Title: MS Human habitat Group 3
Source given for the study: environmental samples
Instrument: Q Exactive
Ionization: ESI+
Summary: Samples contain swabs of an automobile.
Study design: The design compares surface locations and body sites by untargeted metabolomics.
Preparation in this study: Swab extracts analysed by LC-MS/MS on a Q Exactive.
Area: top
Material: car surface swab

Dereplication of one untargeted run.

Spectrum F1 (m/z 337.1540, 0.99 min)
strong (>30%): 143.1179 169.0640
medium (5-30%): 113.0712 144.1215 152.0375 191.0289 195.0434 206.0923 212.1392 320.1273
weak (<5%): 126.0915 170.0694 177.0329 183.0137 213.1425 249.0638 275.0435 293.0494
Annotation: Formula only (level 4): C12H24N4O5S, [M+H]+.
Assigned peaks: 113.0712 = C5H9N2O+; 143.1179 = C7H15N2O+; 152.0375 = C4H10NO3S+; 169.0640 = C4H13N2O3S+; 177.0329 = C5H9N2O3S+; 195.0434 = C5H11N2O4S+; 206.0923 = C10H12N3O2+; 212.1392 = C10H18N3O2+; 320.1273 = C12H22N3O5S+ loss of NH3

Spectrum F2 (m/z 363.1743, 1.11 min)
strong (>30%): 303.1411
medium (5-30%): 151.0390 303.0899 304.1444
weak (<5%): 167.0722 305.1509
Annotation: No confident match or formula.

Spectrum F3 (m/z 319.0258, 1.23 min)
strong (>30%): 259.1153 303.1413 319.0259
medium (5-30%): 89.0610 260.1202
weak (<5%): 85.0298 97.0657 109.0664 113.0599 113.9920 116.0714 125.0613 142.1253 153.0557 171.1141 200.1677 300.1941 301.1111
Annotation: Unassigned.

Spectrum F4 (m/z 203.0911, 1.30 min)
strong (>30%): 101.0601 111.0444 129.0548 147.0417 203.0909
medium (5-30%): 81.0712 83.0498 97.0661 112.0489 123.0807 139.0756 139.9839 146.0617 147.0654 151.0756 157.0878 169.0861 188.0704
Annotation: Ion formula C9H15O5+; adduct and structure open.
Structure candidates, most likely first: 9% 6-(2,3-dihydroxypropoxy)-6-oxohexanoic acid, O=C(O)CCCCC(=O)OCC(O)CO as [M+H-H2O]+; 3% 6-(oxiran-2-ylmethoxy)-6-oxohexanoic acid, O=C(O)CCCCC(=O)OCC1CO1 as [M+H]+; 3% O=C1CCCCC(=O)OCC(O)CO1 as [M+H]+ (in silico); 85% not listed
Assigned peaks: 83.0498 = C5H7O+; 101.0601 = C5H9O2+; 111.0444 = C6H7O2+ loss of C3H8O3; 129.0548 = C6H9O3+ loss of C3H6O2; 139.0756 = C8H11O2+ loss of CH2O2 + H2O; 147.0654 = C6H11O4+ loss of C3H4O; 203.0909 = precursor

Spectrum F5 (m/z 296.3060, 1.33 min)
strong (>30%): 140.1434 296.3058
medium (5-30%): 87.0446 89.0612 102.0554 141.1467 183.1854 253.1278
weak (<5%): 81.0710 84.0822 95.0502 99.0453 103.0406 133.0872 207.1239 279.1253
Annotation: Ion formula C18H38N3+; adduct and structure open.
Assigned peaks: 140.1434 = C9H18N+; 183.1854 = C11H23N2+; 296.3058 = precursor

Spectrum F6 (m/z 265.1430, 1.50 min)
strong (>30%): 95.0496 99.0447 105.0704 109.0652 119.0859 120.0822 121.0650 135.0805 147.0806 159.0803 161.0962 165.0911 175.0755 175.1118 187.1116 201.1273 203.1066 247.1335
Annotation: Unknown.

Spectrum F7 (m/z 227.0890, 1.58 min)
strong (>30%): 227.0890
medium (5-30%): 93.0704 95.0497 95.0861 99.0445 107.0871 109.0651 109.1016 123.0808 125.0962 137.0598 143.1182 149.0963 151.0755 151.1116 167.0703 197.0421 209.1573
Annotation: Likely formula C9H16O5 ([M+Na]+, ion C9H16NaO5+). Another ion of the same compound would help confirm this.
Assigned peaks: 93.0704 = C7H9+; 95.0497 = C6H7O+; 95.0861 = C7H11+; 99.0445 = C5H7O2+; 109.0651 = C7H9O+; 109.1016 = C8H13+; 125.0962 = C8H13O+; 137.0598 = C8H9O2+ loss of CH7NaO3; 151.0755 = C9H11O2+ loss of H5NaO3; 167.0703 = C9H11O3+ loss of H5NaO2; 197.0421 = C7H10NaO5+ loss of C2H6; 227.0890 = precursor

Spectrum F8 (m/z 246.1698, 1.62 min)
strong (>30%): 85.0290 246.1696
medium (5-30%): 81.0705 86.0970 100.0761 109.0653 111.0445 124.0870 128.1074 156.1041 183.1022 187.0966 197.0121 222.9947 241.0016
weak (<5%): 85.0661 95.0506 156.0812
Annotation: Ion formula C12H24NO4+; adduct and structure open.
Assigned peaks: 81.0705 = C6H9+; 85.0290 = C4H5O2+; 86.0970 = C5H12N+; 100.0761 = C5H10NO+; 109.0653 = C7H9O+; 111.0445 = C6H7O2+; 128.1074 = C7H14NO+; 183.1022 = C10H15O3+ loss of C2H9NO; 187.0966 = C9H15O4+ loss of C3H9N; 246.1696 = precursor

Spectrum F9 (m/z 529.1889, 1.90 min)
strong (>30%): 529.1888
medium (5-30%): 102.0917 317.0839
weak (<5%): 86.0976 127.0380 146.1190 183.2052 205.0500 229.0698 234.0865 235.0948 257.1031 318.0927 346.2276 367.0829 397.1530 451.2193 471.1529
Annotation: Likely formula C22H34O13 ([M+Na]+, ion C22H34NaO13+).
Assigned peaks: 205.0500 = C11H9O4+; 234.0865 = C11H15NaO4+•; 235.0948 = C11H16NaO4+; 257.1031 = C12H17O6+; 317.0839 = C11H18NaO9+; 529.1888 = precursor

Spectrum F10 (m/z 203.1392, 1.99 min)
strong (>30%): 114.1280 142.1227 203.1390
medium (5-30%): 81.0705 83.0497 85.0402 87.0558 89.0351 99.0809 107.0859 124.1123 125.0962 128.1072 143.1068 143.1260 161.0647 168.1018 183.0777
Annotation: Ion formula C9H19N2O3+; adduct and structure open.
Assigned peaks: 81.0705 = C6H9+; 83.0497 = C5H7O+; 85.0402 = C3H5N2O+; 87.0558 = C3H7N2O+; 89.0351 = C2H5N2O2+; 99.0809 = C6H11O+; 107.0859 = C8H11+ loss of CH8N2O3; 114.1280 = C7H16N+ loss of C2H3NO3; 124.1123 = C8H14N+ loss of CH5NO3; 125.0962 = C8H13O+ loss of CH6N2O2; 128.1072 = C7H14NO+ loss of C2H5NO2; 142.1227 = C8H16NO+ loss of CH3NO2; 143.1068 = C8H15O2+ loss of CH4N2O; 168.1018 = C9H14NO2+ loss of H2O + NH3; 203.1390 = precursor

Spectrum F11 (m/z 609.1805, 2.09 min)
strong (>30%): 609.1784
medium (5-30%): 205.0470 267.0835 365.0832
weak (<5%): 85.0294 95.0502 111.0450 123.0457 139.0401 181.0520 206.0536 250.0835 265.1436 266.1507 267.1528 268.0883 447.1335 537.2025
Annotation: Likely formula C26H34O15 ([M+Na]+, ion C26H34NaO15+). Class: Tannins.
Structure candidates for C26H34O15 [M+Na]+, most likely first: 31% COc1cc(C(=O)OCC2OC(OC(CO)C(O)c3cc(OC)c(O)c(OC)c3)C(O)C(O)C2O)cc(OC)c1O; 11% COc1cc(C(=O)OCC2OC(Oc3c(OC)cc(C(O)C(O)CO)cc3OC)C(O)C(O)C2O)cc(OC)c1O (in silico); 58% not listed
Assigned peaks: 85.0294 = C4H5O2+; 205.0470 = C9H10NaO4+; 265.1436 = C15H21O4+; 267.0835 = C11H16NaO6+; 609.1784 = precursor

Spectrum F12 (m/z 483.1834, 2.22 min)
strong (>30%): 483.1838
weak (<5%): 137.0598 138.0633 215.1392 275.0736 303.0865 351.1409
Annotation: Likely formula C21H32O11 ([M+Na]+, ion C21H32NaO11+).
Assigned peaks: 137.0598 = C8H9O2+; 275.0736 = C9H16NaO8+; 351.1409 = C16H24NaO7+; 483.1838 = precursor

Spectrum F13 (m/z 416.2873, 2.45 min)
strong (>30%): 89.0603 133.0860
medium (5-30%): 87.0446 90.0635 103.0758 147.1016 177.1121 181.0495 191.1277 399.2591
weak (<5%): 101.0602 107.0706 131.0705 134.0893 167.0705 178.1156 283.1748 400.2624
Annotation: Likely formula C18H38O9 ([M+NH4]+, ion C18H42NO9+).
Structure candidates for C18H38O9 [M+NH4]+, most likely first: 13% CC(O)COC(C)COCCOCCOCCOCCOCCOCCO (in silico); 5% COCCOCCOCCOCCOCCOCCOCCOCCCO; 5% COCCOCCOCCOCCOCCOCCOCCOCCOC; 3% CC(CO)OCC(C)OCCOCCOCCOCCOCCOCCO (in silico); 74% not listed
Assigned peaks: 87.0446 = C4H7O2+; 89.0603 = C4H9O2+; 103.0758 = C5H11O2+; 147.1016 = C7H15O3+; 167.0705 = C9H11O3+; 177.1121 = C8H17O4+; 181.0495 = C9H9O4+; 191.1277 = C9H19O4+; 399.2591 = C18H39O9+ loss of NH3

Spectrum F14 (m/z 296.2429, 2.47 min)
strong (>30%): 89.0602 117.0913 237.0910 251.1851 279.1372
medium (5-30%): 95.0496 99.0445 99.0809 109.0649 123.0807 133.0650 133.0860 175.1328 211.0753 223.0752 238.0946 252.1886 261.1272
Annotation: Likely formula C14H30O5 ([M+NH4]+, ion C14H34NO5+).
Structure candidates for C14H30O5 [M+NH4]+, most likely first: 12% CCOCC(C)OCC(C)OCC(C)OCC(C)O; 3% CCOCCCOCCCOCCCOCCCO (in silico); 85% not listed
Assigned peaks: 89.0602 = C4H9O2+; 95.0496 = C6H7O+; 99.0445 = C5H7O2+; 99.0809 = C6H11O+; 109.0649 = C7H9O+; 117.0913 = C6H13O2+; 251.1851 = C12H27O5+ loss of C2H7N

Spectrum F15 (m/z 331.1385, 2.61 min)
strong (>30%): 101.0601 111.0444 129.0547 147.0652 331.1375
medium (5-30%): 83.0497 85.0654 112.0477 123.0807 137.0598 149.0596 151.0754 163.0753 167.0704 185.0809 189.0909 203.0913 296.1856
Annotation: Likely formula C15H22O8 ([M+H]+, ion C15H23O8+).
Assigned peaks: 83.0497 = C5H7O+; 85.0654 = C5H9O+; 101.0601 = C5H9O2+; 111.0444 = C6H7O2+; 129.0547 = C6H9O3+; 137.0598 = C8H9O2+; 147.0652 = C6H11O4+; 149.0596 = C9H9O2+; 151.0754 = C9H11O2+; 163.0753 = C10H11O2+; 167.0704 = C9H11O3+; 185.0809 = C9H13O4+; 189.0909 = C12H13O2+; 203.0913 = C9H15O5+; 331.1375 = precursor

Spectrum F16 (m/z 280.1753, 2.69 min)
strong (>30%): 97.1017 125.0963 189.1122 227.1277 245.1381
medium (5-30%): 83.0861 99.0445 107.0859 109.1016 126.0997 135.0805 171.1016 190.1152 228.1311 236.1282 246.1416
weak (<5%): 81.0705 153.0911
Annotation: Likely formula C12H22O6 ([M+NH4]+, ion C12H26NO6+).
Assigned peaks: 81.0705 = C6H9+; 83.0861 = C6H11+; 97.1017 = C7H13+; 99.0445 = C5H7O2+; 107.0859 = C8H11+; 109.1016 = C8H13+; 125.0963 = C8H13O+; 153.0911 = C9H13O2+; 171.1016 = C9H15O3+; 189.1122 = C9H17O4+ loss of C3H9NO2; 227.1277 = C12H19O4+ loss of 2 H2O + NH3; 245.1381 = C12H21O5+ loss of H2O + NH3

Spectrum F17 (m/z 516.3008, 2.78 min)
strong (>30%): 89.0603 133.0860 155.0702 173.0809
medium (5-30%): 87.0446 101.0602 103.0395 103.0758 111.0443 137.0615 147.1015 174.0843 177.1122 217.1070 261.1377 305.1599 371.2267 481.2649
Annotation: Likely formula C22H42O12 ([M+NH4]+, ion C22H46NO12+).
Structure candidates for C22H42O12 [M+NH4]+, most likely first: 30% O=C(O)CCCCC(=O)OCCOCCOCCOCCOCCOCCOCCOCCO; 70% not listed
Assigned peaks: 87.0446 = C4H7O2+; 89.0603 = C4H9O2+; 101.0602 = C5H9O2+; 103.0395 = C4H7O3+; 103.0758 = C5H11O2+; 111.0443 = C6H7O2+; 147.1015 = C7H15O3+; 155.0702 = C8H11O3+; 173.0809 = C8H13O4+; 177.1122 = C8H17O4+; 217.1070 = C10H17O5+; 481.2649 = C22H41O11+ loss of H2O + NH3

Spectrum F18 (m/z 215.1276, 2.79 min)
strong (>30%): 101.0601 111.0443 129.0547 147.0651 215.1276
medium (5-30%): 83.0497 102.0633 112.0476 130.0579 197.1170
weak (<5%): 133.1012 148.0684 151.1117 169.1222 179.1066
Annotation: Ion formula C11H19O4+; adduct and structure open.
Assigned peaks: 83.0497 = C5H7O+; 101.0601 = C5H9O2+; 111.0443 = C6H7O2+; 129.0547 = C6H9O3+ loss of C5H10O; 147.0651 = C6H11O4+ loss of C5H8; 179.1066 = C11H15O2+ loss of 2 H2O; 197.1170 = C11H17O3+ loss of H2O; 215.1276 = precursor

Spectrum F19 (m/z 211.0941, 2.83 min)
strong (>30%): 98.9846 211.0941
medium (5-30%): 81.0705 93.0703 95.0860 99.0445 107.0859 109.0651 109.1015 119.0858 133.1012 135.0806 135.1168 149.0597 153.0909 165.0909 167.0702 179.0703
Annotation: Likely formula C9H16O4 ([M+Na]+, ion C9H16NaO4+). Another ion of the same compound would help confirm this.
Assigned peaks: 81.0705 = C6H9+; 93.0703 = C7H9+; 95.0860 = C7H11+; 99.0445 = C5H7O2+; 107.0859 = C8H11+; 109.0651 = C7H9O+; 109.1015 = C8H13+; 119.0858 = C9H11+ loss of H5NaO4; 153.0909 = C9H13O2+ loss of H3NaO2; 211.0941 = precursor

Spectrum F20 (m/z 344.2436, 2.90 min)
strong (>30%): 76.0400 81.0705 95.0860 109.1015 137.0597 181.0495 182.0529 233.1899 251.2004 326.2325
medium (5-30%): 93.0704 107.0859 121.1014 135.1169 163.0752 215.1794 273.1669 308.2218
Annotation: Likely formula C18H33NO5 ([M+H]+, ion C18H34NO5+).
Structure candidates for C18H33NO5 [M+H]+, most likely first: 9% O=C(O)CNC(=O)CCCCCCCCC(=O)CCCCCCO (in silico); 3% 16-(carboxymethylamino)-16-oxohexadecanoic acid, O=C(O)CCCCCCCCCCCCCCC(=O)NCC(=O)O (in silico); 88% not listed
Assigned peaks: 76.0400 = C2H6NO2+; 81.0705 = C6H9+; 93.0704 = C7H9+; 95.0860 = C7H11+; 107.0859 = C8H11+; 109.1015 = C8H13+; 121.1014 = C9H13+; 135.1169 = C10H15+; 137.0597 = C8H9O2+; 163.0752 = C10H11O2+; 181.0495 = C9H9O4+; 215.1794 = C16H23+; 233.1899 = C16H25O+; 251.2004 = C16H27O2+ loss of C2H7NO3; 308.2218 = C18H30NO3+ loss of 2 H2O; 326.2325 = C18H32NO4+ loss of H2O

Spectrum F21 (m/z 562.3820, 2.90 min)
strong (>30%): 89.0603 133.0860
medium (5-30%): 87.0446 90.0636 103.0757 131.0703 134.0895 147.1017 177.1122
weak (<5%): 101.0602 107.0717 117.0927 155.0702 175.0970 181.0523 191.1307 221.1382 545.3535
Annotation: Likely formula C25H52O12 ([M+NH4]+, ion C25H56NO12+). Class: Organooxygen compounds.
Structure candidates for C25H52O12 [M+NH4]+, most likely first: 6% CC(C)OCCOCCOCCOCCOCCOCCOCCOCCOCCOCCOCCO; 5% CCOCCOCCOCCOCCOCCOCCOCCOCCOCCOCCOCCOC; 4% CC(COCCOCCOCCOCCOCCO)OCC(C)OCC(C)OCCOCCOCCO (in silico); 85% not listed
Assigned peaks: 87.0446 = C4H7O2+; 89.0603 = C4H9O2+; 101.0602 = C5H9O2+; 103.0757 = C5H11O2+; 131.0703 = C6H11O3+; 147.1017 = C7H15O3+; 177.1122 = C8H17O4+

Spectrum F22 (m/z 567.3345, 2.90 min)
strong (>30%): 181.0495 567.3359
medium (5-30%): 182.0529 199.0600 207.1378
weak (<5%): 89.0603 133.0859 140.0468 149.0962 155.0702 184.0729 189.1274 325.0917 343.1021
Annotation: Likely formula C25H52O12 ([M+Na]+, ion C25H52NaO12+). Class: Organooxygen compounds. Another ion of the same compound would help confirm this.
Assigned peaks: 149.0962 = C10H13O+; 155.0702 = C8H11O3+; 181.0495 = C9H9O4+; 199.0600 = C9H11O5+; 207.1378 = C13H19O2+; 567.3359 = precursor

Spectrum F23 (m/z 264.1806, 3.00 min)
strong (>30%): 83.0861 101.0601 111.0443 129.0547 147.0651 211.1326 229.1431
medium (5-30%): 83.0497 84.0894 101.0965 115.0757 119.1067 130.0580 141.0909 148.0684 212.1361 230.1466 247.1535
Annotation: Likely formula C12H22O5 ([M+NH4]+, ion C12H26NO5+).
Assigned peaks: 83.0497 = C5H7O+; 83.0861 = C6H11+; 101.0601 = C5H9O2+; 101.0965 = C6H13O+; 111.0443 = C6H7O2+; 115.0757 = C6H11O2+; 119.1067 = C6H15O2+; 129.0547 = C6H9O3+; 141.0909 = C8H13O2+; 147.0651 = C6H11O4+; 211.1326 = C12H19O3+ loss of 2 H2O + NH3; 229.1431 = C12H21O4+ loss of H2O + NH3

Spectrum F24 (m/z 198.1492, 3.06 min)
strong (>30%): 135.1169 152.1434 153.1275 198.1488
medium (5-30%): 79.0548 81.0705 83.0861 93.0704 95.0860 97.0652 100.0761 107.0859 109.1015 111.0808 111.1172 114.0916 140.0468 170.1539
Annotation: Ion formula C11H20NO2+; adduct and structure open.
Assigned peaks: 79.0548 = C6H7+; 81.0705 = C6H9+; 83.0861 = C6H11+; 93.0704 = C7H9+; 95.0860 = C7H11+; 97.0652 = C6H9O+; 100.0761 = C5H10NO+ loss of C6H10O; 107.0859 = C8H11+ loss of C3H9NO2; 109.1015 = C8H13+ loss of C3H7NO2; 111.0808 = C7H11O+ loss of C4H9NO; 111.1172 = C8H15+ loss of C3H5NO2; 114.0916 = C6H12NO+ loss of C5H8O; 135.1169 = C10H15+ loss of CH5NO2; 152.1434 = C10H18N+ loss of CH2O2; 153.1275 = C10H17O+ loss of CH3NO; 170.1539 = C10H20NO+ loss of CO; 198.1488 = precursor

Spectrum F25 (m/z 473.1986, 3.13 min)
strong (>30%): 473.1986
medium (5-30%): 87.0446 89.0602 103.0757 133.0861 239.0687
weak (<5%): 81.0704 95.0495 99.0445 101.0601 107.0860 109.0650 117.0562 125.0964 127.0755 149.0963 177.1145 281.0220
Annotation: Likely formula C20H34O11 ([M+Na]+, ion C20H34NaO11+). Another ion of the same compound would help confirm this.
Assigned peaks: 81.0704 = C6H9+; 87.0446 = C4H7O2+; 89.0602 = C4H9O2+; 95.0495 = C6H7O+; 99.0445 = C5H7O2+; 101.0601 = C5H9O2+; 103.0757 = C5H11O2+; 107.0860 = C8H11+; 109.0650 = C7H9O+; 125.0964 = C8H13O+; 127.0755 = C7H11O2+; 149.0963 = C10H13O+; 473.1986 = precursor

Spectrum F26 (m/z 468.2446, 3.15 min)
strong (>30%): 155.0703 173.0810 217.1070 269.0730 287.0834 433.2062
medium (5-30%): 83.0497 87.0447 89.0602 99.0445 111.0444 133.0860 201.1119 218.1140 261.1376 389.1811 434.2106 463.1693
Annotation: Likely formula C20H34O11 ([M+NH4]+, ion C20H38NO11+).
Structure candidates for C20H34O11 [M+NH4]+, most likely first: 7% O=C(O)CCCCC(=O)OCCOCCOCCOCCOC(=O)CCCCC(=O)O; 5% O=C(CCCCC(=O)OCCOCCOC(=O)CCCCC(=O)OCCO)OCCO (in silico); 88% not listed
Assigned peaks: 83.0497 = C5H7O+; 87.0447 = C4H7O2+; 89.0602 = C4H9O2+; 99.0445 = C5H7O2+; 111.0444 = C6H7O2+; 155.0703 = C8H11O3+; 173.0810 = C8H13O4+; 201.1119 = C10H17O4+; 217.1070 = C10H17O5+; 389.1811 = C18H29O9+ loss of C2H9NO2; 433.2062 = C20H33O10+ loss of H2O + NH3

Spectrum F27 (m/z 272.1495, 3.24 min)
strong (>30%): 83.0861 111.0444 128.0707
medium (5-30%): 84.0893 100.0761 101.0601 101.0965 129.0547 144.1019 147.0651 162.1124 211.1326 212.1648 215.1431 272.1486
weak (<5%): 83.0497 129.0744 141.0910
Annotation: Best ion formula, uncertain: C13H22NO5+.
Assigned peaks: 83.0497 = C5H7O+; 83.0861 = C6H11+; 100.0761 = C5H10NO+; 101.0601 = C5H9O2+; 101.0965 = C6H13O+; 111.0444 = C6H7O2+; 128.0707 = C6H10NO2+; 129.0547 = C6H9O3+; 141.0910 = C8H13O2+; 144.1019 = C7H14NO2+; 147.0651 = C6H11O4+; 162.1124 = C7H16NO3+; 211.1326 = C12H19O3+ loss of CH3NO2; 272.1486 = precursor

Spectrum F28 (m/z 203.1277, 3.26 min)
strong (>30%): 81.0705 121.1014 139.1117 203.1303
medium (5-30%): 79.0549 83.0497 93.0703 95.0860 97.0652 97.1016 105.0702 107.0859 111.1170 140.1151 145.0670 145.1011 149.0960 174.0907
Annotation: Likely formula C10H18O4 ([M+H]+, ion C10H19O4+).
Structure candidates for C10H18O4 [M+H]+, most likely first: 39% Sebacic acid, O=C(O)CCCCCCCCC(=O)O; 61% not listed
Assigned peaks: 79.0549 = C6H7+; 81.0705 = C6H9+; 83.0497 = C5H7O+; 93.0703 = C7H9+; 95.0860 = C7H11+; 97.0652 = C6H9O+; 97.1016 = C7H13+; 105.0702 = C8H9+ loss of C2H10O4; 107.0859 = C8H11+ loss of C2H8O4; 111.1170 = C8H15+ loss of C2H4O4; 121.1014 = C9H13+ loss of CH6O4; 139.1117 = C9H15O+ loss of CH2O2 + H2O; 149.0960 = C10H13O+ loss of 3 H2O; 203.1303 = precursor

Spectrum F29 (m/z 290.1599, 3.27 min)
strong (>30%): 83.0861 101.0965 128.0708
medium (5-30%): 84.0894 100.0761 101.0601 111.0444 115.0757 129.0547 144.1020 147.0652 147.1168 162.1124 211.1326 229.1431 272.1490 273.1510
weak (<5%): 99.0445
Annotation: Likely formula C13H23NO6 ([M+H]+, ion C13H24NO6+).
Assigned peaks: 83.0861 = C6H11+; 99.0445 = C5H7O2+; 100.0761 = C5H10NO+; 101.0601 = C5H9O2+; 101.0965 = C6H13O+; 111.0444 = C6H7O2+; 115.0757 = C6H11O2+; 128.0708 = C6H10NO2+; 129.0547 = C6H9O3+; 144.1020 = C7H14NO2+; 147.0652 = C6H11O4+; 147.1168 = C11H15+; 162.1124 = C7H16NO3+; 211.1326 = C12H19O3+ loss of CH5NO3; 229.1431 = C12H21O4+ loss of CH3NO2; 272.1490 = C13H22NO5+ loss of H2O
